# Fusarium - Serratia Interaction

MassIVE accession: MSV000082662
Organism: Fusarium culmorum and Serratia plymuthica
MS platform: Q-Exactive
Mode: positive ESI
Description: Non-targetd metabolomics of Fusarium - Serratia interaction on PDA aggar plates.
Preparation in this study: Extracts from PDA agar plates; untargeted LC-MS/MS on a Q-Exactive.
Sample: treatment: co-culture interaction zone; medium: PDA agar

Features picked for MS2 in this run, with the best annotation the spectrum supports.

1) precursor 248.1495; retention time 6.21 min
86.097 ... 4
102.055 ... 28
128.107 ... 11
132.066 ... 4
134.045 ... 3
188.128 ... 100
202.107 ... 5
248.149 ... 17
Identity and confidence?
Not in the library, but it fragments like a known compound (CC(C)CC(NC(C(=O)O)C(C)O)C(=O)O) offset by +14.0157 = +CH2. Formula C11H21NO5, [M+H]+. The link is tentative.
Peak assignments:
248.149 C11H22NO5+ (precursor)
202.107 C9H16NO4+ (loss of C2H6O)
188.128 C9H18NO3+ (loss of C2H4O2)
132.066 C5H10NO3+ (loss of C6H12O2)
128.107 C7H14NO+ (loss of C4H8O4)
102.055 C4H8NO2+ (loss of C7H14O3)
86.097 C5H12N+ (loss of C6H10O5)

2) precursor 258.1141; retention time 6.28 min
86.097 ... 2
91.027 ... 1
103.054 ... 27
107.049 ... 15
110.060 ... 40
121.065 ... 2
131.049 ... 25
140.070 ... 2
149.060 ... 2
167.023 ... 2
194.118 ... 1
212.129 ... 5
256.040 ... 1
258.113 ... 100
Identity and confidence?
The ion is C15H16NO3+. Confidence 1.00.
Peak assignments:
258.113 C15H16NO3+ (precursor)
149.060 C9H9O2+ (loss of C6H7NO)
140.070 C7H10NO2+ (loss of C8H6O)
131.049 C9H7O+ (loss of C6H9NO2)
121.065 C8H9O+ (loss of C7H7NO2)
110.060 C6H8NO+ (loss of C9H8O2)
107.049 C7H7O+ (loss of C8H9NO2)
103.054 C8H7+ (loss of C7H9NO3)

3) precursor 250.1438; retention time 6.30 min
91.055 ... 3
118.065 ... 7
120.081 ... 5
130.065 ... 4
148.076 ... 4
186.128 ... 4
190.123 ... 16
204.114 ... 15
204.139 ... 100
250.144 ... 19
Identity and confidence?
The ion is C14H20NO3+. Confidence 1.00.
Peak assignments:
250.144 C14H20NO3+ (precursor)
204.139 C13H18NO+ (loss of CH2O2)
204.114 C13H16O2+•
190.123 C12H16NO+ (loss of C2H4O2)
186.128 C13H16N+ (loss of CH2O2 + H2O)
148.076 C9H10NO+ (loss of C5H10O2)
130.065 C9H8N+ (loss of C5H12O3)
120.081 C8H10N+ (loss of C6H10O3)
118.065 C8H8N+ (loss of C6H12O3)

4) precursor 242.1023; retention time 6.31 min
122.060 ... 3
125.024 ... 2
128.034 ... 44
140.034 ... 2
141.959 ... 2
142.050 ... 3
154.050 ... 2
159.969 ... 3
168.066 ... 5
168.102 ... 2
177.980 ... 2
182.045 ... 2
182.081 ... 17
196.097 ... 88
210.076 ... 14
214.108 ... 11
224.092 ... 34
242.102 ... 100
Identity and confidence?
The ion is C11H16NO5+. Likely class: Carboxylic acids and derivatives. Confidence 1.00.
Peak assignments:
242.102 C11H16NO5+ (precursor)
224.092 C11H14NO4+ (loss of H2O)
214.108 C10H16NO4+ (loss of CO)
210.076 C10H12NO4+ (loss of CH4O)
196.097 C10H14NO3+ (loss of CH2O2)
182.081 C9H12NO3+ (loss of C2H4O2)
168.066 C8H10NO3+ (loss of C3H6O2)
128.034 C5H6NO3+ (loss of C6H10O2)

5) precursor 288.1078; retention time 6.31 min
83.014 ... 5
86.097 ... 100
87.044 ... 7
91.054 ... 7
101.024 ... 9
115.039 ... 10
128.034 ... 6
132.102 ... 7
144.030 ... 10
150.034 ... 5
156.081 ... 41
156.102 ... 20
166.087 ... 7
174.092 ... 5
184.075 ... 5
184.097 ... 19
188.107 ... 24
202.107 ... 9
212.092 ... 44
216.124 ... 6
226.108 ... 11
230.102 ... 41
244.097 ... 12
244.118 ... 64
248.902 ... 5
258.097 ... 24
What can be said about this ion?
The ion is C12H18NO7+. Likely class: Carboxylic acids and derivatives. Confidence 0.99.
Peak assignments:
258.097 C11H16NO6+ (loss of CH2O)
244.118 C11H18NO5+ (loss of CO2)
230.102 C10H16NO5+ (loss of C2H2O2)
226.108 C11H16NO4+ (loss of CH2O3)
216.124 C10H18NO4+ (loss of C2O3)
212.092 C10H14NO4+ (loss of C2H4O3)
202.107 C9H16NO4+ (loss of C3H2O3)
184.097 C9H14NO3+ (loss of C3H4O4)
174.092 C11H12NO+ (loss of CH6O6)
166.087 C9H12NO2+ (loss of C3H6O5)
156.102 C8H14NO2+ (loss of C4H4O5)
156.081 C11H10N+ (loss of CH8O7)
144.030 C5H6NO4+ (loss of C7H12O3)
132.102 C6H14NO2+ (loss of C6H4O5)
128.034 C5H6NO3+ (loss of C7H12O4)
115.039 C5H7O3+ (loss of C7H11NO4)
101.024 C4H5O3+ (loss of C8H13NO4)
91.054 C7H7+ (loss of C5H11NO7)
87.044 C4H7O2+
86.097 C5H12N+
83.014 C4H3O2+

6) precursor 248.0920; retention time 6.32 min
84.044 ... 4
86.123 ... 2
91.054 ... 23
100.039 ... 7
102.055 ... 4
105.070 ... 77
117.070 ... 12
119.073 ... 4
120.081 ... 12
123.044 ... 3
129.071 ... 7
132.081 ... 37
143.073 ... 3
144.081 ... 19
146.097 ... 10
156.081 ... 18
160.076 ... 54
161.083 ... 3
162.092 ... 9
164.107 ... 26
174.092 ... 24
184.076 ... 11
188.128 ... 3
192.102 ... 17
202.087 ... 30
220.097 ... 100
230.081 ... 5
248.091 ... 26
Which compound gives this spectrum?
The ion is C13H14NO4+. Confidence 0.99.
Peak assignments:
248.091 C13H14NO4+ (precursor)
230.081 C13H12NO3+ (loss of H2O)
220.097 C12H14NO3+ (loss of CO)
202.087 C12H12NO2+ (loss of CH2O2)
192.102 C11H14NO2+ (loss of C2O2)
184.076 C12H10NO+ (loss of CH2O2 + H2O)
174.092 C11H12NO+ (loss of C2H2O3)
164.107 C10H14NO+ (loss of C3O3)
162.092 C10H12NO+ (loss of C3H2O3)
160.076 C10H10NO+ (loss of C3H4O3)
156.081 C11H10N+ (loss of C2H4O4)
146.097 C10H12N+ (loss of C3H2O4)
144.081 C10H10N+ (loss of C3H4O4)
132.081 C9H10N+ (loss of C4H4O4)
129.071 C10H9+ (loss of C3H5NO4)
120.081 C8H10N+ (loss of C5H4O4)
117.070 C9H9+ (loss of C4H5NO4)
105.070 C8H9+ (loss of C5H5NO4)
102.055 C4H8NO2+ (loss of C9H6O2)
100.039 C4H6NO2+ (loss of C9H8O2)
91.054 C7H7+ (loss of C6H7NO4)

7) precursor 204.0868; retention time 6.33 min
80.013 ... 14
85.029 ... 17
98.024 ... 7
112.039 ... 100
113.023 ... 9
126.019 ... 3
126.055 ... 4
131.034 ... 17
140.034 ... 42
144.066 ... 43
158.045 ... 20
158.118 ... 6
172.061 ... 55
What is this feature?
The ion is C8H14NO5+. Confidence 0.99.
Peak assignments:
172.061 C7H10NO4+ (loss of CH4O)
158.045 C6H8NO4+ (loss of C2H6O)
144.066 C6H10NO3+ (loss of C2H4O2)
140.034 C6H6NO3+ (loss of C2H8O2)
131.034 C5H7O4+ (loss of C3H7NO)
126.055 C6H8NO2+ (loss of C2H6O3)
113.023 C5H5O3+ (loss of C3H9NO2)
112.039 C5H6NO2+ (loss of C3H8O3)
98.024 C4H4NO2+ (loss of C4H10O3)
85.029 C4H5O2+ (loss of C4H9NO3)
80.013 C4H2NO+ (loss of C4H12O4)

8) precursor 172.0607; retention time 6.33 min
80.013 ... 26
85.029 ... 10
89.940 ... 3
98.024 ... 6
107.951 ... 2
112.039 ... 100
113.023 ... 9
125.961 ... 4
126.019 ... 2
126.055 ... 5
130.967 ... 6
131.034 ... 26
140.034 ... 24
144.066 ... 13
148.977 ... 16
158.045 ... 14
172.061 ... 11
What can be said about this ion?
The ion is C7H10NO4+. Likely class: Carboxylic acids and derivatives. Confidence 1.00.
Peak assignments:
172.061 C7H10NO4+ (precursor)
158.045 C6H8NO4+ (loss of CH2)
144.066 C6H10NO3+ (loss of CO)
140.034 C6H6NO3+ (loss of CH4O)
131.034 C5H7O4+ (loss of C2H3N)
126.055 C6H8NO2+ (loss of CH2O2)
113.023 C5H5O3+ (loss of C2H5NO)
112.039 C5H6NO2+ (loss of C2H4O2)
98.024 C4H4NO2+ (loss of C3H6O2)
85.029 C4H5O2+ (loss of C3H5NO2)
80.013 C4H2NO+ (loss of C3H8O3)

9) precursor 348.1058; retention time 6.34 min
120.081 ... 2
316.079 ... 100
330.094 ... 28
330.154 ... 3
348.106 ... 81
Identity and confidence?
The ion is C15H19NNaO7+. Another ion of the same compound would help confirm this. Confidence 0.91.
Peak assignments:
348.106 C15H19NNaO7+ (precursor)
330.094 C15H17NNaO6+ (loss of H2O)
316.079 C14H15NNaO6+ (loss of CH4O)

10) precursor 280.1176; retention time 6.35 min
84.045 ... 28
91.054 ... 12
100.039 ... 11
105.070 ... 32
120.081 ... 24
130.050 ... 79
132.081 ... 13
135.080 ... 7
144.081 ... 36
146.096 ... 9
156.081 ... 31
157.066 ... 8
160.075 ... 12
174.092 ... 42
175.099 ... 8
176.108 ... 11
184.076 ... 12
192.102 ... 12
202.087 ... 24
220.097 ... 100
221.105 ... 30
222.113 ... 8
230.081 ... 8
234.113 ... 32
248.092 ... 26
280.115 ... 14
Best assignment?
Likely formula C14H17NO5 ([M+H]+, ion C14H18NO5+). Confidence 0.84.
Peak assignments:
248.092 C13H14NO4+ (loss of CH4O)
234.113 C13H16NO3+ (loss of CH2O2)
230.081 C13H12NO3+ (loss of CH6O2)
222.113 C12H16NO3+ (loss of C2H2O2)
221.105 C12H15NO3+•
220.097 C12H14NO3+ (loss of C2H4O2)
202.087 C12H12NO2+ (loss of C2H6O3)
192.102 C11H14NO2+ (loss of C3H4O3)
184.076 C12H10NO+ (loss of C2H8O4)
174.092 C11H12NO+ (loss of C3H6O4)
160.075 C10H10NO+ (loss of C4H8O4)
157.066 C11H9O+ (loss of C3H9NO4)
156.081 C11H10N+ (loss of C3H8O5)
146.096 C10H12N+ (loss of C4H6O5)
144.081 C10H10N+ (loss of C4H8O5)
135.080 C9H11O+ (loss of C5H7NO4)
132.081 C9H10N+ (loss of C5H8O5)
130.050 C5H8NO3+ (loss of C9H10O2)
120.081 C8H10N+ (loss of C6H8O5)
105.070 C8H9+ (loss of C6H9NO5)
100.039 C4H6NO2+ (loss of C10H12O3)
91.054 C7H7+ (loss of C7H11NO5)
84.045 C4H6NO+ (loss of C10H12O4)

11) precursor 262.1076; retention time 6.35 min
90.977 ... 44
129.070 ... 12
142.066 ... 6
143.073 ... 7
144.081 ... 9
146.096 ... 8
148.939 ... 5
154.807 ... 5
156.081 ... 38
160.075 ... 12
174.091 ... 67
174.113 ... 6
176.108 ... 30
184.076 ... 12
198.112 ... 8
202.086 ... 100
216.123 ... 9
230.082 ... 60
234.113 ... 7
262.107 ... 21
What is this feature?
The ion is C14H16NO4+. Confidence 0.98.
Peak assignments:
262.107 C14H16NO4+ (precursor)
234.113 C13H16NO3+ (loss of CO)
230.082 C13H12NO3+ (loss of CH4O)
202.086 C12H12NO2+ (loss of C2H4O2)
184.076 C12H10NO+ (loss of C2H6O3)
176.108 C11H14NO+ (loss of C3H2O3)
174.091 C11H12NO+ (loss of C3H4O3)
160.075 C10H10NO+ (loss of C4H6O3)
156.081 C11H10N+ (loss of C3H6O4)
146.096 C10H12N+ (loss of C4H4O4)
144.081 C10H10N+ (loss of C4H6O4)
142.066 C10H8N+ (loss of C4H8O4)
129.070 C10H9+ (loss of C4H7NO4)

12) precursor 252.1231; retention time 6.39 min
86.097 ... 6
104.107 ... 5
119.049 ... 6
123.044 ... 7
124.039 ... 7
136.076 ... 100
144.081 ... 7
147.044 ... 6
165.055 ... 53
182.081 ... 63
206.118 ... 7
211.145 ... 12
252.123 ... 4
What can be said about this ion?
Neutral formula C13H17NO4 ([M+H]+); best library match Tyr-C4:0, SMILES CCCC(=O)NC(Cc1ccc(O)cc1)C(=O)O.
Peak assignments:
252.123 C13H18NO4+ (precursor)
206.118 C12H16NO2+ (loss of CH2O2)
182.081 C9H12NO3+ (piece *NC(Cc1ccc(O)cc1)C(=O)O)
165.055 C9H9O3+ (piece *C(Cc1ccc(O)cc1)C(=O)O)
147.044 C9H7O2+ (loss of C4H11NO2)
136.076 C8H10NO+ tyrosine immonium
123.044 C7H7O2+ (loss of C6H11NO2)
119.049 C8H7O+ (loss of C5H11NO3)

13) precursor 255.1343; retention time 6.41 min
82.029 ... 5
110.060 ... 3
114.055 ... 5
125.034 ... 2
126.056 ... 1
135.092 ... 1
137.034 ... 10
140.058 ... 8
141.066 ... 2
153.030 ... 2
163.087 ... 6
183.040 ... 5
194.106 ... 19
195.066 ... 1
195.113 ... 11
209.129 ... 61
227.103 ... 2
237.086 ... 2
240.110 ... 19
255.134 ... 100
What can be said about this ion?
Tentative composition C12H19N2O4+. Confidence 0.51.
Peak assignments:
255.134 C12H19N2O4+ (precursor)
240.110 C11H16N2O4+•
209.129 C11H17N2O2+ (loss of CH2O2)
195.113 C10H15N2O2+ (loss of C2H4O2)
194.106 C10H14N2O2+•
183.040 C7H7N2O4+ (loss of C5H12)
163.087 C9H11N2O+ (loss of C3H8O3)
140.058 C6H8N2O2+•
137.034 C6H5N2O2+ (loss of C6H14O2)
114.055 C5H8NO2+ (loss of C7H11NO2)
110.060 C6H8NO+ (loss of C6H11NO3)
82.029 C4H4NO+ (loss of C8H15NO3)

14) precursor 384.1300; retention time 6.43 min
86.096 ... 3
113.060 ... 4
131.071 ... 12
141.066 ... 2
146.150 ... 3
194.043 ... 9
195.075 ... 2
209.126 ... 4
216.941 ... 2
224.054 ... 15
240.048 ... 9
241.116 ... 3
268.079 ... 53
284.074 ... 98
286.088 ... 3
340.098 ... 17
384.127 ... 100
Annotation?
No annotation.

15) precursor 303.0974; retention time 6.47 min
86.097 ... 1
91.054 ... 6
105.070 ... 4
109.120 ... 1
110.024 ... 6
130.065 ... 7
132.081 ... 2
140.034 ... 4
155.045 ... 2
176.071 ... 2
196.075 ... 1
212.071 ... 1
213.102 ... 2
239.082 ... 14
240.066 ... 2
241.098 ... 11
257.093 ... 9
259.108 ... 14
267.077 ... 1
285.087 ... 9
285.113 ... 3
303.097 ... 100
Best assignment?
Likely formula C15H14N2O5 ([M+H]+, ion C15H15N2O5+). Confidence 0.76.
Peak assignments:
303.097 C15H15N2O5+ (precursor)
285.087 C15H13N2O4+ (loss of H2O)
267.077 C15H11N2O3+ (loss of 2 H2O)
259.108 C14H15N2O3+ (loss of CO2)
257.093 C14H13N2O3+ (loss of CH2O2)
241.098 C14H13N2O2+ (loss of CH2O3)
240.066 C14H10NO3+ (loss of CH5NO2)
239.082 C14H11N2O2+ (loss of CH2O2 + H2O)
213.102 C13H13N2O+ (loss of C2H2O4)
212.071 C13H10NO2+ (loss of C2H5NO3)
196.075 C13H10NO+ (loss of C2H5NO4)
176.071 C10H10NO2+ (loss of C5H5NO3)
155.045 C6H7N2O3+ (loss of C9H8O2)
140.034 C6H6NO3+ (loss of C9H9NO2)
132.081 C9H10N+ (loss of C6H5NO5)
130.065 C9H8N+ (loss of C6H7NO5)
110.024 C5H4NO2+ (loss of C10H11NO3)
105.070 C8H9+ (loss of C7H6N2O5)
91.054 C7H7+

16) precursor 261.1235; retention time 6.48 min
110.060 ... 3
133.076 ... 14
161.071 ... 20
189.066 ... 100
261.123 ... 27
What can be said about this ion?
The ion is C14H17N2O3+. Confidence 0.97.
Peak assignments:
261.123 C14H17N2O3+ (precursor)
189.066 C10H9N2O2+ (loss of C4H8O)
161.071 C9H9N2O+ (loss of C5H8O2)
133.076 C8H9N2+ (loss of C6H8O3)

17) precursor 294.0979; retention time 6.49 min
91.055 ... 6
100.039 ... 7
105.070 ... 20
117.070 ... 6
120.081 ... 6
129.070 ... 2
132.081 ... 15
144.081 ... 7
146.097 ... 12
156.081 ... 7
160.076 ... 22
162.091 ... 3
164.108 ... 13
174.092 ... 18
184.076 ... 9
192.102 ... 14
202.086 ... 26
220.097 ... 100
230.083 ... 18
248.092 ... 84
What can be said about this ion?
The ion is C14H16NO6+. Likely class: Carboxylic acids and derivatives. Confidence 1.00.
Peak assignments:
248.092 C13H14NO4+ (loss of CH2O2)
230.083 C13H12NO3+ (loss of CH2O2 + H2O)
220.097 C12H14NO3+ (loss of C2H2O3)
202.086 C12H12NO2+ (loss of C2H4O4)
192.102 C11H14NO2+ (loss of C3H2O4)
184.076 C12H10NO+ (loss of C2H6O5)
174.092 C11H12NO+ (loss of C3H4O5)
164.108 C10H14NO+ (loss of C4H2O5)
160.076 C10H10NO+ (loss of C4H6O5)
156.081 C11H10N+ (loss of C3H6O6)
146.097 C10H12N+ (loss of C4H4O6)
144.081 C10H10N+ (loss of C4H6O6)
132.081 C9H10N+ (loss of C5H6O6)
120.081 C8H10N+ (loss of C6H6O6)
117.070 C9H9+ (loss of C5H7NO6)
105.070 C8H9+ (loss of C6H7NO6)
100.039 C4H6NO2+ (loss of C10H10O4)
91.055 C7H7+

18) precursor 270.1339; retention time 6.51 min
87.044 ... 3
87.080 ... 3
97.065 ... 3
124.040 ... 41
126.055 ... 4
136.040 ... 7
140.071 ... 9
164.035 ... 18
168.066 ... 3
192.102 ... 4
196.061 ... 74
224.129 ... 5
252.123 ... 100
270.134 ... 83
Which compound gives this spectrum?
Likely formula C13H19NO5 ([M+H]+, ion C13H20NO5+). Likely class: Carboxylic acids and derivatives. Confidence 0.87.
Peak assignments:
270.134 C13H20NO5+ (precursor)
252.123 C13H18NO4+ (loss of H2O)
224.129 C12H18NO3+ (loss of CH2O2)
196.061 C9H10NO4+ (loss of C4H10O)
192.102 C11H14NO2+ (loss of C2H6O3)
140.071 C7H10NO2+ (loss of C6H10O3)
136.040 C7H6NO2+ (loss of C6H14O3)
126.055 C6H8NO2+ (loss of C7H12O3)
124.040 C6H6NO2+ (loss of C7H14O3)
Ranked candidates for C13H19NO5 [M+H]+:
COC(O)(CC(C)C)C1Oc2cc(C)[nH]c(=O)c2O1 0.13
none of these 0.87
